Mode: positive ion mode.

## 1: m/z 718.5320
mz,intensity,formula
57.068,30,
57.070,201,C4H9+
71.086,142,C5H11+
80.948,38,
85.102,190,C6H13+
87.045,50,C4H7O2+
89.060,999,C4H9O2+
93.020,43,
114.987,27,
117.092,34,
133.086,501,C6H13O3+
177.113,117,C8H17O4+
405.757,31,
656.344,35,
Likely formula C35H72O13 ([M+NH4]+, ion C35H76NO13+). Likely class: Organooxygen compounds. Estimated probability 0.96. Retention time: 4.6 min.
Chance of each structure for C35H72O13 [M+NH4]+: CCCCCCCCCCCOCCOCCOCCOCCOCCOCCOCCOCCOCCOCCOCCOCCO, p=0.48; not listed, p=0.52

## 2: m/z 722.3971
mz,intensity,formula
55.055,85,C4H7+
69.034,319,C4H5O+
71.086,67,C5H11+
83.049,999,C5H7O+
87.044,72,C4H7O2+
89.060,182,C4H9O2+
101.060,264,C5H9O2+
115.076,125,C6H11O2+
133.086,126,C6H13O3+
169.086,193,C9H13O3+
183.102,136,C10H15O3+
187.097,45,C9H15O4+
201.112,47,C10H17O4+
291.232,46,C19H31O2+
Likely formula C34H56O15 ([M+NH4]+, ion C34H60NO15+). Likely class: Carboxylic acids and derivatives. Estimated probability 0.91. Retention time: 4.7 min.

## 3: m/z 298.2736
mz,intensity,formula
57.070,593,C4H9+
67.055,488,C5H7+
69.070,626,C5H9+
71.086,469,C5H11+
81.070,858,C6H9+
83.086,647,C6H11+
95.086,999,C7H11+
97.101,615,C7H13+
107.086,264,C8H11+ (C10H25NO2 lost)
109.101,614,C8H13+ (C10H23NO2 lost)
121.101,333,C9H13+ (C9H23NO2 lost)
123.117,411,C9H15+ (C9H21NO2 lost)
245.226,284,C18H29+ (2 H2O + NH3 lost)
263.237,336,C18H31O+ (H2O + NH3 lost)
The ion is C18H36NO2+. Estimated probability 1.00. Retention time: 4.6 min.

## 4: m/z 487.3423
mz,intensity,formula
57.034,84,C3H5O+
97.101,110,C7H13+
119.086,95,C9H11+
121.101,100,C9H13+
123.081,50,C8H11O+
123.117,75,C9H15+
125.096,296,C8H13O+
135.117,279,C10H15+
151.112,150,C10H15O+
163.112,718,C11H15O+
191.144,80,C13H19O+
287.201,999,C19H27O2+
288.204,103,
469.331,104,C30H45O4+ (H2O lost)
Best ion formula, uncertain: C30H47O5+. This ion alone may not settle the call. Estimated probability 0.70. Retention time: 4.4 min.

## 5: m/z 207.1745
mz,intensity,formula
67.055,362,C5H7+ (C9H16O lost)
81.070,800,C6H9+ (C8H14O lost)
84.960,536,
93.070,212,C7H9+ (C7H14O lost)
95.086,789,C7H11+ (C7H12O lost)
107.086,217,C8H11+ (C6H12O lost)
109.101,554,C8H13+ (C6H10O lost)
119.086,296,C9H11+ (C5H12O lost)
123.117,230,C9H15+ (C5H8O lost)
133.101,390,C10H13+ (C4H10O lost)
143.997,242,
147.117,204,C11H15+ (C3H8O lost)
189.164,999,C14H21+ (H2O lost)
207.175,763,precursor
The ion is C14H23O+. Estimated probability 1.00. Retention time: 4.4 min.

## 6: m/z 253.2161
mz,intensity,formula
55.055,165,C4H7+ (C12H22O2 lost)
57.070,179,C4H9+ (C12H20O2 lost)
67.055,374,C5H7+ (C11H22O2 lost)
69.070,536,C5H9+ (C11H20O2 lost)
71.086,165,C5H11+ (C11H18O2 lost)
81.070,999,C6H9+ (C10H20O2 lost)
83.086,268,C6H11+ (C10H18O2 lost)
85.101,138,C6H13+ (C10H16O2 lost)
95.086,918,C7H11+ (C9H18O2 lost)
97.101,194,C7H13+ (C9H16O2 lost)
109.101,686,C8H13+ (C8H16O2 lost)
123.117,274,C9H15+ (C7H14O2 lost)
217.196,257,C16H25+ (2 H2O lost)
235.206,177,C16H27O+ (H2O lost)
The ion is C16H29O2+. Likely class: Fatty Acyls. Estimated probability 1.00. Retention time: 4.4 min.

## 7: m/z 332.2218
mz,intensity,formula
57.070,30,C4H9+
58.066,114,C3H8N+
69.070,21,
71.086,22,
80.948,34,
91.054,432,C7H7+
95.086,26,
121.101,19,
240.269,212,
258.148,22,
286.217,141,C19H28NO+ (CH2O2 lost)
314.211,746,C20H28NO2+ (H2O lost)
315.215,82,
332.222,999,precursor
Best ion formula, uncertain: C20H30NO3+. Estimated probability 0.83. Retention time: 4.5 min.

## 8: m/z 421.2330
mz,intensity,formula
141.089,7,
146.982,346,C2H5NaO4P+
203.044,71,C6H13NaO4P+
221.055,114,C6H15NaO5P+
321.144,336,C12H27NaO6P+ (C6H12O lost)
322.148,8,
421.233,999,precursor
Likely formula C18H39O7P ([M+Na]+, ion C18H39NaO7P+). Likely class: Organic phosphoric acids and derivatives. Estimated probability 1.00. Retention time: 4.6 min.
Chance of each structure for C18H39O7P [M+Na]+: Tri(butoxyethyl)phosphate, CCCCOCCOP(=O)(OCCOCCCC)OCCOCCCC, p=0.17; not listed, p=0.83

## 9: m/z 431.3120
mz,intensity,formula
60.045,128,C2H6NO+
97.102,69,C7H13+
106.050,547,C3H8NO3+
116.035,103,C4H6NO3+
133.065,999,C9H9O+
134.068,204,
145.061,985,C5H9N2O3+
163.072,102,C5H11N2O4+
251.128,168,
280.264,173,C18H34NO+ (C4H9NO5 lost)
298.273,215,C18H36NO2+ (C4H7NO4 lost)
326.269,279,C19H36NO3+ (C3H7NO3 lost)
395.292,94,C22H39N2O4+ (2 H2O lost)
413.303,277,C22H41N2O5+ (H2O lost)
Likely formula C22H42N2O6 ([M+H]+, ion C22H43N2O6+). Likely class: Carboxylic acids and derivatives. Estimated probability 0.96. Retention time: 4.4 min.
Chance of each structure for C22H42N2O6 [M+H]+: N-3-hydroxy-13-methyl-hexadecanoyl glycyl-serine, CC(C)CCCCCCCCCCCC(O)CC(=O)NCC(=O)NC(CO)C(=O)O, p=0.18; CCCCCCCCCCCCCCC(O)CC(=O)NCC(=O)NC(CO)C(=O)O (in silico), p=0.06; not listed, p=0.76

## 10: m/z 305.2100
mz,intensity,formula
58.066,80,
81.070,115,C6H9+
91.054,339,C7H7+
95.086,105,C7H11+
107.085,65,C8H11+ (C11H18O3 lost)
109.065,58,C7H9O+ (C12H20O2 lost)
111.044,114,C6H7O2+ (C13H22O lost)
121.101,70,C9H13+ (C10H16O3 lost)
137.060,999,C8H9O2+ (C11H20O lost)
147.117,60,C11H15+ (C8H14O3 lost)
161.097,66,C11H13O+ (C8H16O2 lost)
212.238,144,
259.207,58,C18H27O+ (CH2O2 lost)
305.212,185,precursor
The ion is C19H29O3+. Estimated probability 0.99. Retention time: 4.5 min.

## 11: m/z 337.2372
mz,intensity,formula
57.070,61,C4H9+
67.055,67,C5H7+
81.070,179,C6H9+
93.070,71,C7H9+
95.086,223,C7H11+
109.065,66,C7H9O+
111.044,194,C6H7O2+
133.102,61,C10H13+
137.060,999,C8H9O2+
149.133,62,C11H17+ (C9H16O4 lost)
277.216,136,C18H29O2+ (C2H4O2 lost)
305.211,701,C19H29O3+ (CH4O lost)
306.213,60,
323.221,128,C19H31O4+ (CH2 lost)
The ion is C20H33O4+. Estimated probability 1.00. Retention time: 4.6 min.

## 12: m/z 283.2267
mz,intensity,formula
57.070,412,C4H9+
67.055,718,C5H7+
69.070,442,C5H9+
81.070,908,C6H9+
85.065,438,C5H9O+ (C12H22O2 lost)
89.060,341,
93.070,472,C7H9+ (C10H22O3 lost)
95.086,999,C7H11+ (C10H20O3 lost)
107.086,438,C8H11+ (C9H20O3 lost)
109.101,643,C8H13+ (C9H18O3 lost)
121.101,394,C9H13+ (C8H18O3 lost)
123.117,502,C9H15+ (C8H16O3 lost)
135.117,361,C10H15+ (C7H16O3 lost)
251.201,371,C16H27O2+ (CH4O lost)
The ion is C17H31O3+. Estimated probability 0.99. Retention time: 4.3 min.

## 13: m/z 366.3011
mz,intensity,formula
67.055,47,C5H7+
69.070,58,C5H9+
71.086,182,C5H11+
80.948,257,
81.070,155,C6H9+
82.945,55,
89.060,65,
95.086,67,C7H11+
97.101,53,C7H13+
195.124,56,
331.264,140,C22H35O2+ (H2O + NH3 lost)
348.290,629,C22H38NO2+ (H2O lost)
349.273,999,C22H37O3+ (NH3 lost)
350.278,58,
The ion is C22H40NO3+. Estimated probability 0.99. Retention time: 4.6 min.

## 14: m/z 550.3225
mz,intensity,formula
55.055,89,C4H7+
73.065,24,
83.049,999,C5H7O+
84.053,24,
101.060,360,C5H9O2+
115.076,276,C6H11O2+
133.086,29,
183.102,201,C10H15O3+
201.112,72,C10H17O4+
215.128,46,C11H19O4+
233.139,32,
301.165,24,
Likely formula C26H44O11 ([M+NH4]+, ion C26H48NO11+). Likely class: Carboxylic acids and derivatives. Estimated probability 0.98. Retention time: 4.4 min.

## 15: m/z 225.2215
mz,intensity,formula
55.055,171,C4H7+ (C11H22O lost)
57.070,296,C4H9+ (C11H20O lost)
67.055,406,C5H7+ (C10H22O lost)
69.070,399,C5H9+ (C10H20O lost)
71.086,321,C5H11+ (C10H18O lost)
81.070,892,C6H9+ (C9H20O lost)
83.086,299,C6H11+ (C9H18O lost)
85.065,140,C5H9O+ (C10H20 lost)
85.101,245,C6H13+ (C9H16O lost)
95.086,999,C7H11+ (C8H18O lost)
97.101,147,C7H13+ (C8H16O lost)
109.101,539,C8H13+ (C7H16O lost)
123.117,157,C9H15+ (C6H14O lost)
189.164,174,
The ion is C15H29O+. Estimated probability 1.00. Retention time: 4.4 min.
Chance of each structure: Cyclopentadecanone, O=C1CCCCCCCCCCCCCC1 as [M+H]+, p=0.11; 15-hydroxypentadecan-2-one, CC(=O)CCCCCCCCCCCCCO as [M+H-H2O]+, p=0.08; 13-hydroxypentadecan-2-one, CCC(O)CCCCCCCCCCC(C)=O as [M+H-H2O]+, p=0.05; not listed, p=0.76

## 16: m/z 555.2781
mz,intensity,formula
80.948,45,
89.060,64,C4H9O2+
133.100,44,C10H13+
177.128,167,C12H17O+
223.095,456,C10H16NaO4+
237.110,339,C11H18NaO4+
241.105,368,C10H18NaO5+
323.147,188,C15H24NaO6+
337.162,675,C16H26NaO6+
338.167,63,
341.158,531,C15H26NaO7+
437.216,216,
441.213,123,C22H33O9+ (C4H11NaO2 lost)
555.279,999,precursor
Likely formula C26H44O11 ([M+Na]+, ion C26H44NaO11+). Estimated probability 0.99. Retention time: 4.4 min.

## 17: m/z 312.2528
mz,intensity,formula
60.045,325,C2H6NO+
69.070,136,C5H9+
81.070,89,C6H9+
83.086,98,C6H11+
95.086,86,C7H11+
97.101,82,C7H13+
109.101,65,C8H13+
114.128,90,C7H16N+ (C11H18O3 lost)
172.134,53,C9H18NO2+ (C9H16O lost)
217.196,65,C16H25+ (C2H9NO3 lost)
235.206,95,C16H27O+ (C2H7NO2 lost)
252.233,111,C16H30NO+ (C2H4O2 lost)
270.243,197,C16H32NO2+ (C2H2O lost)
312.253,999,precursor
The ion is C18H34NO3+. Estimated probability 0.99. Retention time: 4.5 min.

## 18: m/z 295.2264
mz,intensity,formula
67.055,187,C5H7+
71.086,455,C5H11+
79.055,194,C6H7+
81.070,328,C6H9+
93.070,408,C7H9+
95.086,273,C7H11+
99.081,373,C6H11O+ (C12H20O2 lost)
107.086,263,C8H11+ (C10H20O3 lost)
121.101,312,C9H13+ (C9H18O3 lost)
133.101,130,C10H13+ (C8H18O3 lost)
135.117,395,C10H15+ (C8H16O3 lost)
151.112,135,C10H15O+ (C8H16O2 lost)
179.143,999,C12H19O+ (C6H12O2 lost)
277.216,347,C18H29O2+ (H2O lost)
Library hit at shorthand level: FA 18:3;O | C18H30O3 | [M+H]+. The places of the oxygens and of any double bond are not determined. (fatty acid). Retention time: 4.5 min.

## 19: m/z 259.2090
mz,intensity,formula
55.055,105,C4H7+
57.070,168,C4H9+
58.066,33,
62.990,90,CH3OS+ (C14H28 lost)
69.070,229,C5H9+ (C10H22OS lost)
71.086,112,C5H11+ (C10H20OS lost)
77.006,157,C2H5OS+ (C13H26 lost)
80.948,67,
83.086,168,C6H11+ (C9H20OS lost)
85.101,44,C6H13+ (C9H18OS lost)
97.101,156,C7H13+ (C8H18OS lost)
111.117,43,C8H15+ (C7H16OS lost)
161.099,33,C8H17OS+ (C7H14 lost)
259.209,999,precursor
Best ion formula, uncertain: C15H31OS+. Estimated probability 0.59. Retention time: 4.5 min.

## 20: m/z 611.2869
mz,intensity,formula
421.239,129,
451.216,61,C33H27N2+ (C2H12N2O6 lost)
465.229,198,C29H29N4O2+ (C6H10O4 lost)
466.233,55,
479.247,59,C30H31N4O2+ (C5H8O4 lost)
494.271,70,C33H36NO3+ (C2H3N3O3 lost)
537.250,67,C32H33N4O4+ (C3H6O2 lost)
538.259,241,C34H36NO5+ (CH3N3O lost)
539.260,24,
551.265,39,C33H35N4O4+ (C2H4O2 lost)
565.286,85,
567.298,289,C34H39N4O4+ (CO2 lost)
568.302,49,
611.288,999,precursor
Likely formula C35H38N4O6 ([M+H]+, ion C35H39N4O6+). Likely class: Tetrapyrroles and derivatives. Estimated probability 0.97. Retention time: 4.5 min.
Chance of each structure for C35H38N4O6 [M+H]+: CCC1=C(C)C2=NC1=CC1=NC(=C(CC(=O)OC)C3=NC(=CC4=NC(=C2)C(CC)=C4C)C(C)C3CCC(=O)O)C(C(=O)O)=C1C (in silico), p=0.06; CCC1c2cc3[nH]c4c(c3C)C(=O)C(C(=O)O)c4c3nc(cc4[nH]c(cc(n2)C1C)c(C(C)=O)c4C)C(C)C3CCC(=O)OC, p=0.06; not listed, p=0.88

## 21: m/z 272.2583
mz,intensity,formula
57.070,295,C4H9+
62.061,324,C2H8NO+
69.070,106,C5H9+
71.086,204,C5H11+
72.045,270,C3H6NO+
81.070,78,C6H9+ (C10H25NO2 lost)
83.086,92,C6H11+ (C10H23NO2 lost)
85.101,112,C6H13+ (C10H21NO2 lost)
90.055,202,C3H8NO2+ (C13H26 lost)
95.086,106,C7H11+ (C9H23NO2 lost)
109.101,84,C8H13+ (C8H21NO2 lost)
244.264,414,C15H34NO+ (CO lost)
254.248,288,C16H32NO+ (H2O lost)
272.259,999,precursor
Fragments are those of a N-acylethanolamine. Mass fits NAE 14:0, C16H33NO2, as [M+H]+. Retention time: 4.6 min.

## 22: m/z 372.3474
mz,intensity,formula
57.070,495,C4H9+
67.055,266,C5H7+
69.070,725,C5H9+
71.086,392,C5H11+
81.070,668,C6H9+
83.086,868,C6H11+
95.086,612,C7H11+
97.101,999,C7H13+
109.101,383,C8H13+
111.117,510,C8H15+
123.117,265,C9H15+
137.060,264,
305.211,419,
319.300,382,
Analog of FA 22:1 amide; mass difference +34.0055, +H2O2. (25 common, 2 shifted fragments) So [M+H]+ of C22H45NO3. The scaffold is a hypothesis. Retention time: 4.6 min.

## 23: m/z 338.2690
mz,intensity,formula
55.019,206,C3H3O+
69.070,86,C5H9+
81.070,104,C6H9+
91.055,210,C7H7+
93.070,175,C7H9+
95.086,113,C7H11+
97.065,983,C6H9O+
107.086,105,C8H11+
121.101,85,C9H13+
133.065,213,C9H9O+
133.102,193,C10H13+
177.127,174,C12H17O+ (C8H19NO2 lost)
275.200,999,C18H27O2+ (C2H9NO lost)
321.244,175,C20H33O3+ (NH3 lost)
The ion is C20H36NO3+. Estimated probability 1.00. Retention time: 4.3 min.

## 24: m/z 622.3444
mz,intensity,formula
55.055,87,C4H7+
69.034,386,C4H5O+
83.049,999,C5H7O+
87.044,53,C4H7O2+
101.060,328,C5H9O2+
115.076,156,C6H11O2+
119.071,25,
155.071,36,
169.086,215,C9H13O3+
183.102,111,C10H15O3+
187.097,60,C9H15O4+
201.112,43,C10H17O4+
287.149,34,
447.347,23,
Likely formula C29H48O13 ([M+NH4]+, ion C29H52NO13+). Likely class: Carboxylic acids and derivatives. Estimated probability 0.97. Retention time: 4.4 min.

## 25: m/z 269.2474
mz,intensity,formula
69.070,764,C5H9+
81.070,257,C6H9+ (C11H24O2 lost)
83.086,423,C6H11+ (C11H22O2 lost)
95.086,453,C7H11+ (C10H22O2 lost)
97.101,239,C7H13+ (C10H20O2 lost)
109.101,999,C8H13+ (C9H20O2 lost)
111.117,302,C8H15+ (C9H18O2 lost)
121.101,251,C9H13+ (C8H20O2 lost)
123.117,819,C9H15+ (C8H18O2 lost)
127.112,244,C8H15O+ (C9H18O lost)
135.117,250,C10H15+ (C7H18O2 lost)
137.133,477,C10H17+ (C7H16O2 lost)
149.133,252,
191.180,263,C14H23+ (C3H10O2 lost)
Likely formula C17H32O2 ([M+H]+, ion C17H33O2+). Estimated probability 0.86. Retention time: 4.6 min.
Chance of each structure for C17H32O2 [M+H]+: CC(O)CC1C(C)(O)CCC2C(C)(C)CCCC21C, p=0.16; not listed, p=0.84

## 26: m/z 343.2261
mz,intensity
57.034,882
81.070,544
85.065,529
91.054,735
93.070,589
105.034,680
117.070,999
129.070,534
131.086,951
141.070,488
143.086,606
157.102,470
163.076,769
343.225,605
No confident match or formula. Retention time: 4.5 min.

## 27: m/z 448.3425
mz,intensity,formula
69.070,284,C5H9+
107.086,304,C8H11+
109.102,249,C8H13+
119.086,178,C9H11+
123.081,287,C8H11O+
133.065,178,C9H9O+
147.117,699,C11H15+
175.112,999,C12H15O+
181.123,179,C11H17O2+
193.123,249,C12H17O2+
236.202,620,C15H26NO+
254.248,548,C16H32NO+ (C11H14O3 lost)
416.316,931,C26H42NO3+ (CH4O lost)
448.343,261,precursor
The ion is C27H46NO4+. Estimated probability 0.98. Retention time: 4.5 min.

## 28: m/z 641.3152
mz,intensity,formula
199.073,275,C11H12NaO2+
209.078,287,C9H14NaO4+
223.095,724,C10H16NaO4+
227.090,180,C9H16NaO5+
237.109,323,C11H18NaO4+
241.104,329,C10H18NaO5+
309.130,381,C14H22NaO6+
323.146,642,C15H24NaO6+
327.141,248,C14H24NaO7+
337.162,423,C16H26NaO6+
341.159,257,
423.199,341,C20H32NaO8+
427.194,192,C19H32NaO9+
641.316,999,precursor
Likely formula C30H50O13 ([M+Na]+, ion C30H50NaO13+). Likely class: Carboxylic acids and derivatives. Estimated probability 0.94. Retention time: 4.5 min.

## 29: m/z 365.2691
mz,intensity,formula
57.070,23,C4H9+
67.055,15,C5H7+
69.070,15,C5H9+
80.948,25,
81.070,23,C6H9+
91.054,16,C7H7+
93.070,17,C7H9+
95.086,19,C7H11+
133.101,14,C10H13+
135.117,9,C10H15+
305.248,14,C20H33O2+ (C2H4O2 lost)
347.259,146,C22H35O3+ (H2O lost)
348.263,17,
365.269,999,precursor
The ion is C22H37O4+. Estimated probability 1.00. Retention time: 4.5 min.

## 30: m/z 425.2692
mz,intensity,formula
67.055,77,C5H7+
81.070,76,C6H9+
93.070,58,C7H9+
95.049,146,C6H7O+
105.070,174,C8H9+
109.101,999,C8H13+
119.086,96,C9H11+
133.065,59,C9H9O+
135.081,164,C9H11O+
145.101,72,C11H13+
159.081,107,C11H11O+
227.143,85,C16H19O+ (C11H18O3 lost)
255.137,85,C17H19O2+ (C10H18O2 lost)
407.259,109,C27H35O3+ (H2O lost)
The ion is C27H37O4+. Likely class: Prenol lipids. Estimated probability 1.00. Retention time: 4.4 min.

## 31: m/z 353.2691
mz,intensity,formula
69.070,115,C5H9+
71.086,292,C5H11+
81.070,212,C6H9+
93.070,103,C7H9+
95.086,180,C7H11+
99.081,220,C6H11O+
109.065,142,
119.086,121,C9H11+
165.128,620,C11H17O+ (C10H20O3 lost)
209.190,185,
289.252,260,C20H33O+ (CH2O2 + H2O lost)
317.248,832,C21H33O2+ (2 H2O lost)
335.258,999,C21H35O3+ (H2O lost)
336.262,106,
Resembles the [M+H]+ spectrum of FA 18:2;O (m/z 297.2424); the precursor differs by +C3H4O. 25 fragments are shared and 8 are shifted. Likely C21H36O4, observed as [M+H]+. The formula is firmer than the structure. Retention time: 4.6 min.

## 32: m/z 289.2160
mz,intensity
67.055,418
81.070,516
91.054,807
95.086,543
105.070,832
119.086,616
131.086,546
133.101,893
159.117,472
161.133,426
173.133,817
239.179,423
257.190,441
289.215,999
Unknown. Retention time: 4.6 min.

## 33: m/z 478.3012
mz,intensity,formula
55.055,65,C4H7+
69.070,440,C5H9+
73.065,30,
80.948,53,
83.049,561,C5H7O+
97.065,568,C6H9O+
101.060,267,C5H9O2+
115.076,999,C6H11O2+
129.091,331,C7H13O2+
133.086,107,C6H13O3+
183.102,31,
197.118,164,C11H17O3+
215.127,46,C11H19O4+
229.143,49,C12H21O4+
Likely formula C23H40O9 ([M+NH4]+, ion C23H44NO9+). Likely class: Carboxylic acids and derivatives. Estimated probability 0.98. Retention time: 4.3 min.

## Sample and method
Source given for the study: environmental samples
Instrument: Q Exactive
Preparation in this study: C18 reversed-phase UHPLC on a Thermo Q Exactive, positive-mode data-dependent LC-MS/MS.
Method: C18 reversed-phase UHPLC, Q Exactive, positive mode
Study: EMP 500 Metabolomics
Repository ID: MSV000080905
